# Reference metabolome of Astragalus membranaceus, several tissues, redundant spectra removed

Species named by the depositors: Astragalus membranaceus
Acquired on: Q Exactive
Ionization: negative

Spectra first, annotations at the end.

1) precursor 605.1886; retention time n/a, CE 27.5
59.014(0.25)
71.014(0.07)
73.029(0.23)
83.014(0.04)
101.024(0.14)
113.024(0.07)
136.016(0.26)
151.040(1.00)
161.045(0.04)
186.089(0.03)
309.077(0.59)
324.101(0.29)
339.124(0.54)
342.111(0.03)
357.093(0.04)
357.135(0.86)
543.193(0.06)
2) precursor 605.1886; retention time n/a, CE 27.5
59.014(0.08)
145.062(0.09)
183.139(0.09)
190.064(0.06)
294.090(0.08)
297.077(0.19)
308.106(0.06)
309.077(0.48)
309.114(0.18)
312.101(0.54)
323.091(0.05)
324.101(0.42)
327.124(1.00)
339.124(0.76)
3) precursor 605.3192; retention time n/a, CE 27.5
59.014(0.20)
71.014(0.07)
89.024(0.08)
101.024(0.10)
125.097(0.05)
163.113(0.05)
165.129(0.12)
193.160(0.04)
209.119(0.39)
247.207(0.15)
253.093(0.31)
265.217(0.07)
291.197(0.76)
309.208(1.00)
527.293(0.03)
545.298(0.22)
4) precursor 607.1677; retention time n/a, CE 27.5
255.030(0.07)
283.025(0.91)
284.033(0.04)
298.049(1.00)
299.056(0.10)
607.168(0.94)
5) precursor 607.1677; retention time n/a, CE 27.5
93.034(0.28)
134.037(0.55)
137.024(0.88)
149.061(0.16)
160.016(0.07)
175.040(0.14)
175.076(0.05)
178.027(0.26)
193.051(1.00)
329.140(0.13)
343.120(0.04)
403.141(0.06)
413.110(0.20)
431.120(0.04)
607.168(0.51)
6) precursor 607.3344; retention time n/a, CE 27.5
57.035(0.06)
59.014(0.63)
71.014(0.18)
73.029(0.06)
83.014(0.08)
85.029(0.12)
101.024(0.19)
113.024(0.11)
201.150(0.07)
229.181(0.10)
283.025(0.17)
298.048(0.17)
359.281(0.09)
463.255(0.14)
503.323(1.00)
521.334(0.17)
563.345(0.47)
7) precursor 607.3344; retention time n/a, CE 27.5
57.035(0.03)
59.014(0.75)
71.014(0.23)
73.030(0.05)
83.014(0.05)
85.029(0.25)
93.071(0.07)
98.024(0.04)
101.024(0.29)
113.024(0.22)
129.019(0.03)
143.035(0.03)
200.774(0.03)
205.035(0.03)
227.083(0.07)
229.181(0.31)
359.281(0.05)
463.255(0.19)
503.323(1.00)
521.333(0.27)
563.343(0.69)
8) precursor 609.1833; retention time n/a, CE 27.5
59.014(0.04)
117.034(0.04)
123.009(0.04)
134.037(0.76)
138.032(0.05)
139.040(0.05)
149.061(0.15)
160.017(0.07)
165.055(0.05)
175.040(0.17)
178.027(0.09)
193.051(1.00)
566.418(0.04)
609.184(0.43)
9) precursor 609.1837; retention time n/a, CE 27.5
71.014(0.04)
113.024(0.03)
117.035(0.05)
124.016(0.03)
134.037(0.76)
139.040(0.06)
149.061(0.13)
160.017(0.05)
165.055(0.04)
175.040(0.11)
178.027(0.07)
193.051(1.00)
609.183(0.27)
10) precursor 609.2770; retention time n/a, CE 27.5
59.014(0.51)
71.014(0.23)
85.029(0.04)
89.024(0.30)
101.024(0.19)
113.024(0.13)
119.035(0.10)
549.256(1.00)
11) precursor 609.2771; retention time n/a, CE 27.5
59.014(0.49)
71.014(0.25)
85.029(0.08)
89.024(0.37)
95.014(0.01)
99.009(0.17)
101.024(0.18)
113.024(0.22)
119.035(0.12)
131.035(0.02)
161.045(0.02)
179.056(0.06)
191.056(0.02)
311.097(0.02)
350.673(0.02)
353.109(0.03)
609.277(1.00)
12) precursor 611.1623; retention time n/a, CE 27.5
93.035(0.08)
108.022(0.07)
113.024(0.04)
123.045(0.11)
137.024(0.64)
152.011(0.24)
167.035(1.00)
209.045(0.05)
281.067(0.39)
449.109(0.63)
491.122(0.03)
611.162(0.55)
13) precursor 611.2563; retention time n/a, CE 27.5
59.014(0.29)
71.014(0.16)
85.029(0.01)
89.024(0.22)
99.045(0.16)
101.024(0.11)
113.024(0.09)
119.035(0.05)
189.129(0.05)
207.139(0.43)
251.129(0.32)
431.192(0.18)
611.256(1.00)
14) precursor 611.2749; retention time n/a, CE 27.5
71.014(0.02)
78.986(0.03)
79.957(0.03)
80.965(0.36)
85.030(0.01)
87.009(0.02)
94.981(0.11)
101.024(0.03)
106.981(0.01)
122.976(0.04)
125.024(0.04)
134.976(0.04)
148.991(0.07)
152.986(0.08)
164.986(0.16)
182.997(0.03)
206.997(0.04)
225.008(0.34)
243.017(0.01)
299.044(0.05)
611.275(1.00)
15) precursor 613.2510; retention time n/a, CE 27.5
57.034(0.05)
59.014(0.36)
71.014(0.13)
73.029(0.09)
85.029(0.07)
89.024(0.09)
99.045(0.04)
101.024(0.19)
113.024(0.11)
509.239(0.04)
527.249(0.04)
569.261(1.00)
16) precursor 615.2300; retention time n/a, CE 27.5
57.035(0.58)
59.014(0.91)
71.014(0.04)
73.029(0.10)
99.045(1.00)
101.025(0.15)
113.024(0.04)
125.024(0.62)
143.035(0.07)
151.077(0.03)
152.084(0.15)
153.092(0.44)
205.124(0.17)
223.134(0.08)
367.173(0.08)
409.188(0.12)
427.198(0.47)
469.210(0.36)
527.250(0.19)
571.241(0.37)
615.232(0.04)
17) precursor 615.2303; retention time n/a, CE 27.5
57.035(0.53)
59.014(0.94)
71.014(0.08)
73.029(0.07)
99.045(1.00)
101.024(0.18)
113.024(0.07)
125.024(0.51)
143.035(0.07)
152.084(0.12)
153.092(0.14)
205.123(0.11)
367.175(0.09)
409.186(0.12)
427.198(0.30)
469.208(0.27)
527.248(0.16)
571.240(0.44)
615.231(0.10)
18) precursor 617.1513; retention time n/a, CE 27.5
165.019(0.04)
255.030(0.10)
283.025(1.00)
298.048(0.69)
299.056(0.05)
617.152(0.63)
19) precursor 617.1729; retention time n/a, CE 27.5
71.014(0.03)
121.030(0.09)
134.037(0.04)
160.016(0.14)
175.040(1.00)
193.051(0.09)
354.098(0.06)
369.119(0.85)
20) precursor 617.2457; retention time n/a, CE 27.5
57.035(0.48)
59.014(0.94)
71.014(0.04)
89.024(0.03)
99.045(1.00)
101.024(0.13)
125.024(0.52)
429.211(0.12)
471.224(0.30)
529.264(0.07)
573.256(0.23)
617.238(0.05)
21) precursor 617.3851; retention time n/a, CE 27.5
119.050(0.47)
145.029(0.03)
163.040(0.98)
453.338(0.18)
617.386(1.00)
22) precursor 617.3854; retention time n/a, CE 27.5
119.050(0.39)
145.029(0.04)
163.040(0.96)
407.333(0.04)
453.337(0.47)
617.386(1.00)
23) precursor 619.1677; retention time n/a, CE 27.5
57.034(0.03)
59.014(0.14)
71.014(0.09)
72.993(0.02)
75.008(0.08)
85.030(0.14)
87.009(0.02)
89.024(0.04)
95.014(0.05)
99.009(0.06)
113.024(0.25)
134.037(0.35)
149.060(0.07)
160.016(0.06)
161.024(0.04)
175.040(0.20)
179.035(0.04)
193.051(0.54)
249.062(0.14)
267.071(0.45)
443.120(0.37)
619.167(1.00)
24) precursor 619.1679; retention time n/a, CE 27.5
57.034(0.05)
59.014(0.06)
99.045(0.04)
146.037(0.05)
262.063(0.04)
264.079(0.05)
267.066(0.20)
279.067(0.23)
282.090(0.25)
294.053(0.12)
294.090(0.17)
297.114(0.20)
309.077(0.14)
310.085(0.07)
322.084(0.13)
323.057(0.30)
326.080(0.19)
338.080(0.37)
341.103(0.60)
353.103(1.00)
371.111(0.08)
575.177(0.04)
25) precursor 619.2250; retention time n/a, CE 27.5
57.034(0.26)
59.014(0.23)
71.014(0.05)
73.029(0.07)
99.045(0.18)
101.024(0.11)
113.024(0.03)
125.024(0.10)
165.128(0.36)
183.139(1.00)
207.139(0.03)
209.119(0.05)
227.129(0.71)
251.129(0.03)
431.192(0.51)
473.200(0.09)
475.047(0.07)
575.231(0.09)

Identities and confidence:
1 (605.1886): Ion C29H33O14-, likely [M-H]- of C29H34O14; structure open. Likely class: Lignan glycosides.
Peak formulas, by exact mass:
- 59.014 C2H3O2-
- 71.014 C3H3O2-
- 73.029 C3H5O2-
- 101.024 C4H5O3-
- 113.024 C5H5O3-
- 136.016 C7H4O3-•
- 151.040 C8H7O3-
- 309.077 C18H13O5-
- 324.101 C19H16O5-•
- 339.124 C20H19O5-
- 357.135 C20H21O6-
Ranked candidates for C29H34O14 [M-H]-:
- COc1cc(C2OCC3C(c4ccc(OC5OC(COC(=O)CC(=O)O)C(O)C(O)C5O)c(OC)c4)OCC23)ccc1O (in silico): 0.22
- something else: 0.78
2 (605.1886): Ion C29H33O14-, likely [M-H]- of C29H34O14; structure open. Confidence 0.96.
Peak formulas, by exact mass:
- 59.014 C2H3O2-
- 183.139 C11H19O2-
- 297.077 C17H13O5-
- 309.077 C18H13O5-
- 309.114 C19H17O4-
- 312.101 C18H16O5-•
- 324.101 C19H16O5-•
- 327.124 C19H19O5-
- 339.124 C20H19O5-
3 (605.3192): Ion formula C29H49O13-; adduct and structure open. Confidence 0.91.
Peak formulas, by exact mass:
- 59.014 C2H3O2-
- 71.014 C3H3O2-
- 89.024 C3H5O3-
- 101.024 C4H5O3-
- 125.097 C8H13O-
- 163.113 C11H15O-
- 165.129 C11H17O-
- 193.160 C13H21O-
- 209.119 C12H17O3-
- 247.207 C17H27O-
- 253.093 C9H17O8-
- 265.217 C17H29O2-
- 291.197 C18H27O3-
- 309.208 C18H29O4-
- 545.298 C27H45O11- loss of C2H4O2
4 (607.1677): Ion C28H31O15-, likely [M-H]- of C28H32O15; structure open. Likely class: Flavonoids. Confidence 0.93.
Peak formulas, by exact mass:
- 298.049 C16H10O6-•
- 299.056 C16H11O6-
- 607.168 C28H31O15- (precursor)
Ranked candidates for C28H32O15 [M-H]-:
- COc1cc(O)c2c(=O)c(OC3OC(CO)C(O)C(O)C3OC3OC(C)C(O)C(O)C3O)c(-c3ccc(O)cc3)oc2c1: 0.15
- Rhamnocitrin 3-rutinoside, COc1cc(O)c2c(=O)c(OC3OC(COC4OC(C)C(O)C(O)C4O)C(O)C(O)C3O)c(-c3ccc(O)cc3)oc2c1: 0.07
- something else: 0.78
5 (607.1677): Ion formula C28H31O15-; adduct and structure open.
Peak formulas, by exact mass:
- 93.034 C6H5O-
- 134.037 C8H6O2-•
- 137.024 C7H5O3-
- 149.061 C9H9O2-
- 175.040 C10H7O3-
- 175.076 C11H11O2-
- 178.027 C9H6O4-•
- 193.051 C10H9O4-
- 329.140 C19H21O5-
- 403.141 C21H23O8-
- 413.110 C18H21O11-
- 431.120 C18H23O12-
- 607.168 C28H31O15- (precursor)
6 (607.3344): Ion C29H51O13-, likely [M-H]- of C29H52O13; structure open.
Peak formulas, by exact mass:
- 57.035 C3H5O-
- 59.014 C2H3O2-
- 71.014 C3H3O2-
- 73.029 C3H5O2-
- 83.014 C4H3O2-
- 85.029 C4H5O2-
- 101.024 C4H5O3-
- 113.024 C5H5O3-
- 201.150 C11H21O3-
- 229.181 C13H25O3-
- 298.048 C16H10O6-•
- 359.281 C20H39O5-
- 463.255 C22H39O10-
- 503.323 C26H47O9-
- 521.334 C26H49O10- loss of C3H2O3
- 563.345 C28H51O11- loss of CO2
7 (607.3344): Ion C29H51O13-, likely [M-H]- of C29H52O13; structure open.
Peak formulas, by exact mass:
- 59.014 C2H3O2-
- 71.014 C3H3O2-
- 73.030 C3H5O2-
- 83.014 C4H3O2-
- 85.029 C4H5O2-
- 93.071 C7H9-
- 101.024 C4H5O3-
- 113.024 C5H5O3-
- 229.181 C13H25O3-
- 359.281 C20H39O5-
- 463.255 C22H39O10-
- 503.323 C26H47O9-
- 521.333 C26H49O10- loss of C3H2O3
- 563.343 C28H51O11- loss of CO2
8 (609.1833): Ion C28H33O15-, likely [M-H]- of C28H34O15; structure open. Likely class: Organooxygen compounds.
Peak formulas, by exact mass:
- 59.014 C2H3O2-
- 134.037 C8H6O2-•
- 139.040 C7H7O3-
- 149.061 C9H9O2-
- 165.055 C9H9O3-
- 175.040 C10H7O3-
- 193.051 C10H9O4-
- 609.184 C28H33O15- (precursor)
9 (609.1837): Ion C28H33O15-, likely [M-H]- of C28H34O15; structure open. Likely class: Organooxygen compounds.
Peak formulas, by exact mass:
- 117.035 C8H5O-
- 134.037 C8H6O2-•
- 139.040 C7H7O3-
- 149.061 C9H9O2-
- 175.040 C10H7O3-
- 193.051 C10H9O4-
- 609.183 C28H33O15- (precursor)
10 (609.2770): Ion formula C27H45O15-; adduct and structure open. Confidence 0.99.
Peak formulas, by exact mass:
- 59.014 C2H3O2-
- 71.014 C3H3O2-
- 89.024 C3H5O3-
- 101.024 C4H5O3-
- 113.024 C5H5O3-
- 119.035 C4H7O4-
- 549.256 C25H41O13- loss of C2H4O2
11 (609.2771): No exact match. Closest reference: Geranyl 6-O-alpha-L-arabinofuranosyl-beta-D-glucopyranoside, CC(C)=CCCC(C)=CCOC1OC(COC2OC(CO)C(O)C2O)C(O)C(O)C1O ([M-H]- 447.2236), shifted by +162.0528 (+C6H10O5). That gives C27H46O15 ([M-H]-). Likely change: a hexose added (glycoside). The formula is firmer than the structure.
Peak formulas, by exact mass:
- 59.014 C2H3O2-
- 71.014 C3H3O2-
- 85.029 C4H5O2-
- 89.024 C3H5O3-
- 95.014 C5H3O2-
- 99.009 C4H3O3-
- 101.024 C4H5O3-
- 113.024 C5H5O3-
- 119.035 C4H7O4-
- 131.035 C5H7O4-
- 161.045 C6H9O5-
- 191.056 C7H11O6-
- 353.109 C13H21O11-
- 609.277 C27H45O15- (precursor)
12 (611.1623): Ion C27H31O16-, likely [M-H]- of C27H32O16; structure open. Likely class: Tannins. Confidence 1.00.
Peak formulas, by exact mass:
- 93.035 C6H5O-
- 123.045 C7H7O2-
- 137.024 C7H5O3-
- 152.011 C7H4O4-•
- 167.035 C8H7O4-
- 209.045 C10H9O5-
- 281.067 C13H13O7-
- 449.109 C21H21O11-
- 611.162 C27H31O16- (precursor)
13 (611.2563): Ion formula C26H43O16-; adduct and structure open. Confidence 0.98.
Peak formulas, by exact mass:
- 59.014 C2H3O2-
- 71.014 C3H3O2-
- 89.024 C3H5O3-
- 99.045 C5H7O2-
- 101.024 C4H5O3-
- 113.024 C5H5O3-
- 119.035 C4H7O4-
- 189.129 C13H17O-
- 207.139 C13H19O2-
- 251.129 C14H19O4-
- 431.192 C20H31O10-
- 611.256 C26H43O16- (precursor)
14 (611.2749): Ion C27H47O13S-, likely [M-H]- of C27H48O13S; structure open. Confidence 0.92.
Peak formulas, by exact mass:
- 71.014 C3H3O2-
- 78.986 CH3O2S-
- 80.965 HO3S-
- 87.009 C3H3O3-
- 94.981 CH3O3S-
- 101.024 C4H5O3-
- 106.981 C2H3O3S-
- 122.976 C2H3O4S-
- 125.024 C6H5O3-
- 134.976 C3H3O4S-
- 148.991 C4H5O4S-
- 152.986 C3H5O5S-
- 164.986 C4H5O5S-
- 182.997 C4H7O6S-
- 206.997 C6H7O6S-
- 225.008 C6H9O7S-
- 299.044 C9H15O9S-
- 611.275 C27H47O13S- (precursor)
15 (613.2510): Ion C29H41O14-, likely [M-H]- of C29H42O14; structure open.
Peak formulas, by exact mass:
- 57.034 C3H5O-
- 59.014 C2H3O2-
- 71.014 C3H3O2-
- 73.029 C3H5O2-
- 85.029 C4H5O2-
- 89.024 C3H5O3-
- 99.045 C5H7O2-
- 101.024 C4H5O3-
- 113.024 C5H5O3-
- 527.249 C26H39O11- loss of C3H2O3
- 569.261 C28H41O12- loss of CO2
16 (615.2300): Ion formula C28H39O15-; adduct and structure open.
Peak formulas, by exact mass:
- 57.035 C3H5O-
- 59.014 C2H3O2-
- 73.029 C3H5O2-
- 99.045 C5H7O2-
- 101.025 C4H5O3-
- 113.024 C5H5O3-
- 125.024 C6H5O3-
- 143.035 C6H7O4-
- 152.084 C9H12O2-•
- 153.092 C9H13O2-
- 205.124 C13H17O2-
- 223.134 C13H19O3-
- 409.188 C21H29O8-
- 427.198 C21H31O9-
- 469.210 C23H33O10-
- 527.250 C26H39O11- loss of C2O4
- 571.241 C27H39O13- loss of CO2
- 615.232 C28H39O15- (precursor)
17 (615.2303): Ion C28H39O15-, likely [M-H]- of C28H40O15; structure open.
Peak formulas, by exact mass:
- 57.035 C3H5O-
- 59.014 C2H3O2-
- 71.014 C3H3O2-
- 73.029 C3H5O2-
- 99.045 C5H7O2-
- 101.024 C4H5O3-
- 113.024 C5H5O3-
- 125.024 C6H5O3-
- 143.035 C6H7O4-
- 152.084 C9H12O2-•
- 153.092 C9H13O2-
- 205.123 C13H17O2-
- 409.186 C21H29O8-
- 427.198 C21H31O9-
- 469.208 C23H33O10-
- 571.240 C27H39O13- loss of CO2
- 615.231 C28H39O15- (precursor)
18 (617.1513): Ion C29H29O15-, likely [M-H]- of C29H30O15; structure open. Likely class: Flavonoids.
Peak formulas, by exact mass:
- 298.048 C16H10O6-•
- 299.056 C16H11O6-
- 617.152 C29H29O15- (precursor)
19 (617.1729): Tentative composition C26H33O17-. Confidence 0.82.
Peak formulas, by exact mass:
- 121.030 C7H5O2-
- 175.040 C10H7O3-
- 193.051 C10H9O4-
- 369.119 C17H21O9-
20 (617.2457): Ion C28H41O15-, likely [M-H]- of C28H42O15; structure open. Likely class: Saccharolipids.
Peak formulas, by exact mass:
- 57.035 C3H5O-
- 59.014 C2H3O2-
- 99.045 C5H7O2-
- 101.024 C4H5O3-
- 125.024 C6H5O3-
- 471.224 C23H35O10-
- 573.256 C27H41O13- loss of CO2
21 (617.3851): Ion C39H53O6-, likely [M-H]- of C39H54O6; structure open. Likely class: Prenol lipids.
Peak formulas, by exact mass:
- 119.050 C8H7O-
- 163.040 C9H7O3-
- 453.338 C30H45O3-
- 617.386 C39H53O6- (precursor)
Ranked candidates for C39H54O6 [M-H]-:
- CC1CCC2(C(=O)O)CCC3(C)C(=CCC4C5(C)CC(O)C(OC(=O)C=Cc6ccc(O)cc6)C(C)(C)C5CCC43C)C2C1C: 0.04
- CC1(C)CCC2(C(=O)O)CC=C3C(C)(CCC4C3(C)CCC3C(C)(C)C(OC(=O)C=Cc5ccc(O)cc5)CC(O)C43C)C2C1: 0.03
- CC1CC(C(=O)O)C2CCC3(C)C(=CCC4C5(C)CC(O)C(OC(=O)C=Cc6ccc(O)cc6)C(C)(C)C5CCC43C)C2C1C: 0.03
- something else: 0.90
22 (617.3854): Ion formula C39H53O6-; adduct and structure open. Likely class: Prenol lipids. Confidence 1.00.
Peak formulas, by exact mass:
- 119.050 C8H7O-
- 163.040 C9H7O3-
- 453.337 C30H45O3-
- 617.386 C39H53O6- (precursor)
23 (619.1677): Ion C29H31O15-, likely [M-H]- of C29H32O15; structure open. Likely class: Organooxygen compounds. Confidence 0.99.
Peak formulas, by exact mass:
- 57.034 C3H5O-
- 59.014 C2H3O2-
- 71.014 C3H3O2-
- 72.993 C2HO3-
- 75.008 C2H3O3-
- 85.030 C4H5O2-
- 87.009 C3H3O3-
- 89.024 C3H5O3-
- 95.014 C5H3O2-
- 99.009 C4H3O3-
- 113.024 C5H5O3-
- 134.037 C8H6O2-•
- 149.060 C9H9O2-
- 161.024 C9H5O3-
- 175.040 C10H7O3-
- 179.035 C9H7O4-
- 193.051 C10H9O4-
- 249.062 C9H13O8-
- 443.120 C19H23O12-
- 619.167 C29H31O15- (precursor)
24 (619.1679): Ion C29H31O15-, likely [M-H]- of C29H32O15; structure open.
Peak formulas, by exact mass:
- 57.034 C3H5O-
- 59.014 C2H3O2-
- 99.045 C5H7O2-
- 267.066 C16H11O4-
- 279.067 C17H11O4-
- 282.090 C17H14O4-•
- 294.053 C17H10O5-•
- 294.090 C18H14O4-•
- 297.114 C18H17O4-
- 309.077 C18H13O5-
- 322.084 C19H14O5-•
- 323.057 C18H11O6-
- 326.080 C18H14O6-•
- 338.080 C19H14O6-•
- 341.103 C19H17O6-
- 353.103 C20H17O6-
25 (619.2250): Tentative composition C27H39O16-. Confidence 0.60.
Peak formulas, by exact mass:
- 57.034 C3H5O-
- 59.014 C2H3O2-
- 71.014 C3H3O2-
- 73.029 C3H5O2-
- 99.045 C5H7O2-
- 101.024 C4H5O3-
- 125.024 C6H5O3-
- 165.128 C11H17O-
- 183.139 C11H19O2-
- 209.119 C12H17O3-
- 227.129 C12H19O4-
- 431.192 C20H31O10-
